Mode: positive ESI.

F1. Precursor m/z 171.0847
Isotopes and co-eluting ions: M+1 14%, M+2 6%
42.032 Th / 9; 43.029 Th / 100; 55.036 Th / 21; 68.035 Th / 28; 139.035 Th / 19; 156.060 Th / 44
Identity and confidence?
Ion formula C6H11N4O2+; adduct and structure open. (p = 0.97). Retention 208 s. CE 20.

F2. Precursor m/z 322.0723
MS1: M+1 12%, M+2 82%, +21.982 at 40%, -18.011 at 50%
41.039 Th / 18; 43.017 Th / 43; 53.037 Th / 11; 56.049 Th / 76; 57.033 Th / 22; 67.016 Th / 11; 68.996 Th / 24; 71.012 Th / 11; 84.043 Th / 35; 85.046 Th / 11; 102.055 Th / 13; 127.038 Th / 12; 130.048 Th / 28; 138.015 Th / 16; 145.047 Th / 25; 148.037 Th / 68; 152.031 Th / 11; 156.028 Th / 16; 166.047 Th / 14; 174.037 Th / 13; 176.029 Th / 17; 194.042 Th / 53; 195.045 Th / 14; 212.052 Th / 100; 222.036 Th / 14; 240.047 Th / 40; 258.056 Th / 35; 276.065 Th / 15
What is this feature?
C11H16NO10+; most likely C11H15NO10 as [M+H]+. No structure assigned. Class: Carboxylic acids and derivatives. (p = 0.97). Retention 219 s. CE 20.
Candidates for C11H15NO10 [M+H]+, with the chance of each: 0.10 O=C(O)CCC(NC(=O)CC(O)(CC(=O)O)C(=O)O)C(=O)O; 0.07 O=C(O)CCC(NC(=O)C(O)(CC(=O)O)CC(=O)O)C(=O)O; 0.83 something else

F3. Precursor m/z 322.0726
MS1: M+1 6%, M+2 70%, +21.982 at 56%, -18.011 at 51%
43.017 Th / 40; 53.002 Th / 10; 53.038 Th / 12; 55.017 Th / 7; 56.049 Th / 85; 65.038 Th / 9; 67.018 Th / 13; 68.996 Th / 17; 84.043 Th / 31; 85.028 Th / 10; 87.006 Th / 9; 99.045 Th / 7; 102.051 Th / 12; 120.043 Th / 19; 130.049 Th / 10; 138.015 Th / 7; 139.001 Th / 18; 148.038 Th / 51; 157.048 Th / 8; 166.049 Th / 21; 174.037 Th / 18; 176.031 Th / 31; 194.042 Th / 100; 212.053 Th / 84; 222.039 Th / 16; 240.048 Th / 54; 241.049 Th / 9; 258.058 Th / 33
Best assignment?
C11H16NO10+; most likely C11H15NO10 as [M+H]+. No structure assigned. (p = 0.96). Retention 220 s. CE 20.
Candidates for C11H15NO10 [M+H]+, with the chance of each: 0.10 O=C(O)CCC(NC(=O)CC(O)(CC(=O)O)C(=O)O)C(=O)O; 0.07 O=C(O)CCC(NC(=O)C(O)(CC(=O)O)CC(=O)O)C(=O)O; 0.83 something else

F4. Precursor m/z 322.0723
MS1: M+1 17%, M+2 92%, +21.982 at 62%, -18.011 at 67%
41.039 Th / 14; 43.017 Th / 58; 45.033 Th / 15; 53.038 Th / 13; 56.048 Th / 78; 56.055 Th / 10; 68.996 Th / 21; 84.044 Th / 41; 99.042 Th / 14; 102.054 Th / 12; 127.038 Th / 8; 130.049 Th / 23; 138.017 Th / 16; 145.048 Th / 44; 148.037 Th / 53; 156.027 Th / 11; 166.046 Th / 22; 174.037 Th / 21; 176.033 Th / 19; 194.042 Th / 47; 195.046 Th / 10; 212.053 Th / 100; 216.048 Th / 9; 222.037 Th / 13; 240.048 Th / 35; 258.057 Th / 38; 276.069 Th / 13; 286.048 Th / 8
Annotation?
C11H16NO10+; most likely C11H15NO10 as [M+H]+. No structure assigned. (p = 0.97). Retention 220 s. CE 20.
Candidates for C11H15NO10 [M+H]+, with the chance of each: 0.10 O=C(O)CCC(NC(=O)CC(O)(CC(=O)O)C(=O)O)C(=O)O; 0.07 O=C(O)CCC(NC(=O)C(O)(CC(=O)O)CC(=O)O)C(=O)O; 0.83 something else

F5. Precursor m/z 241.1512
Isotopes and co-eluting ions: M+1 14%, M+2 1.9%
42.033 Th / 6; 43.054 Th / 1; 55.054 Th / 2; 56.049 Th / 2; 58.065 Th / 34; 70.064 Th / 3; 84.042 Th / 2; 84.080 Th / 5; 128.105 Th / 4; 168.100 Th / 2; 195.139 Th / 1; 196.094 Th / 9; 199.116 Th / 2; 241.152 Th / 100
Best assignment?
Ion formula C12H21N2O3+; adduct and structure open. Class: Carboxylic acids and derivatives. (p = 1.00). Retention 222 s. CE 20.
Candidates, with the chance of each: 0.30 N,N-dimethyl-prolyl-proline, C[N+]1(C)CCCC1C(=O)N1CCCC1C(=O)O as [M]+; 0.03 CN(C)CCC=CC(=O)N1CCCC1C(=O)O as [M+H]+ (in silico); 0.67 something else

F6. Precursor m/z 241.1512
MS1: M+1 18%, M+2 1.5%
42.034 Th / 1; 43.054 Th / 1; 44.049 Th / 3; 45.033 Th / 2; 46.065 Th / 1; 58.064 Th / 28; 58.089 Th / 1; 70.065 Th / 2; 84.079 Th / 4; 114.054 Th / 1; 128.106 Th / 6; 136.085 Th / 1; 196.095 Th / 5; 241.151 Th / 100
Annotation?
Ion formula C12H21N2O3+; adduct and structure open. (p = 1.00). Retention 223 s. CE 20.
Candidates, with the chance of each: 0.30 N,N-dimethyl-prolyl-proline, C[N+]1(C)CCCC1C(=O)N1CCCC1C(=O)O as [M]+; 0.03 CN(C)CCC=CC(=O)N1CCCC1C(=O)O as [M+H]+ (in silico); 0.67 something else

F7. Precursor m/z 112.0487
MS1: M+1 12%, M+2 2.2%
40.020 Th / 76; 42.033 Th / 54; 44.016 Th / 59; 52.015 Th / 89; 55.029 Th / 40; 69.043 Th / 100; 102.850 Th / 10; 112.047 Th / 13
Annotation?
C4H6N3O+; most likely C4H5N3O as [M+H]+. No structure assigned. (p = 0.99). Retention 231 s. CE 20.
Candidates for C4H5N3O [M+H]+, with the chance of each: 0.09 Cytosine, N=c1ccnc(O)[nH]1; 0.06 1,3-dihydro-1,3,5-triazepin-2-one, O=C1NC=CN=CN1; 0.04 imidazole-1-carboxamide, NC(=O)n1ccnc1; 0.81 something else

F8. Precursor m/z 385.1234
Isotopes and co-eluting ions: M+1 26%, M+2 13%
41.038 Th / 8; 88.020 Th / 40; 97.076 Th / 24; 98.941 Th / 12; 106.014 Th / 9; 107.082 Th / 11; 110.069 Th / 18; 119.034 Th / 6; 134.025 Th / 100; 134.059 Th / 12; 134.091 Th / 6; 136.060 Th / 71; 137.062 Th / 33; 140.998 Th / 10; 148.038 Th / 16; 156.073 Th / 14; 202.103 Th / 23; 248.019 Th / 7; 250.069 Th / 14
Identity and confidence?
S-adenosylhomocysteine, Nc1ncnc2c1ncn2C1OC(CSCCC(N)C(=O)O)C(O)C1O; C14H20N6O5S, [M+H]+. No standard was run. Class: 5'-deoxyribonucleosides. (p = 0.91). Retention 232 s. CE 20.
Candidates for C14H20N6O5S [M+H]+, with the chance of each: 0.91 S-adenosylhomocysteine, Nc1ncnc2c1ncn2C1OC(CSCCC(N)C(=O)O)C(O)C1O; 0.09 something else

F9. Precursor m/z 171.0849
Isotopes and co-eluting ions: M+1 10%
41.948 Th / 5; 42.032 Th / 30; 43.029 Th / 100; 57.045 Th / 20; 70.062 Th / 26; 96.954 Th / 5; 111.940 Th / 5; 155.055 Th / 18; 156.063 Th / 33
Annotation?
Ion formula C6H11N4O2+; adduct and structure open. (p = 0.99). Retention 234 s. CE 20.

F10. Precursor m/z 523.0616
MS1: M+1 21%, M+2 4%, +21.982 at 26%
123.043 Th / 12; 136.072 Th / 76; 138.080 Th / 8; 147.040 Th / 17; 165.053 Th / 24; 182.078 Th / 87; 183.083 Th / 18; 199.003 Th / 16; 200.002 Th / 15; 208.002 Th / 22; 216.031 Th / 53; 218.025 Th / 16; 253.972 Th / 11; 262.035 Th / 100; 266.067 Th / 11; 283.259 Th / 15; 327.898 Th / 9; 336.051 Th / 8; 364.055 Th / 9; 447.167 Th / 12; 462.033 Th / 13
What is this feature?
Ion formula C18H23N2O12S2+; adduct and structure open. (p = 0.99). Retention 245 s. CE 20.

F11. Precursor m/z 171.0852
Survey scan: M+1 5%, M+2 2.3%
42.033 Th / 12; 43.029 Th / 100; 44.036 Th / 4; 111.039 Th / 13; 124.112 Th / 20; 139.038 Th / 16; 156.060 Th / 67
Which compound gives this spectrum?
Ion formula C6H11N4O2+; adduct and structure open. (p = 0.97). Retention 246 s. CE 20.

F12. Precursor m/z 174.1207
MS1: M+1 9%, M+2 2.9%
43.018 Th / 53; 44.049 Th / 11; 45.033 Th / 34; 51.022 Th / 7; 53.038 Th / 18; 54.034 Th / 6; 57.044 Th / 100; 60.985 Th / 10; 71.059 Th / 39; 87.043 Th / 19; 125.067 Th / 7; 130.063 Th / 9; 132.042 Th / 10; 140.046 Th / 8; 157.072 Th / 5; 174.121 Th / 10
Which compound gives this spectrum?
Ion formula C7H16N3O2+; adduct and structure open. (p = 0.97). Retention 249 s. CE 20.

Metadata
Sample origin: Homo sapiens
Instrument: Bruker TIMS tof MS
Preparation in this study: Urine centrifuged, passed through 10 kDa FASP membrane (filtrate and residue collected) or left untreated, water-diluted; reversed-phase C18 LC, Bruker timsTOF/QTOF, positive mode, auto-MS/MS.
Material: urine
Extract: untreated raw urine
This injection: chromatography: Reversed phase; Bruker Intensity Solo 1.8 C18-2 (2.1 × 100 mm 1.8 μm 90 Å); factor: Metabolite peak Area
Title: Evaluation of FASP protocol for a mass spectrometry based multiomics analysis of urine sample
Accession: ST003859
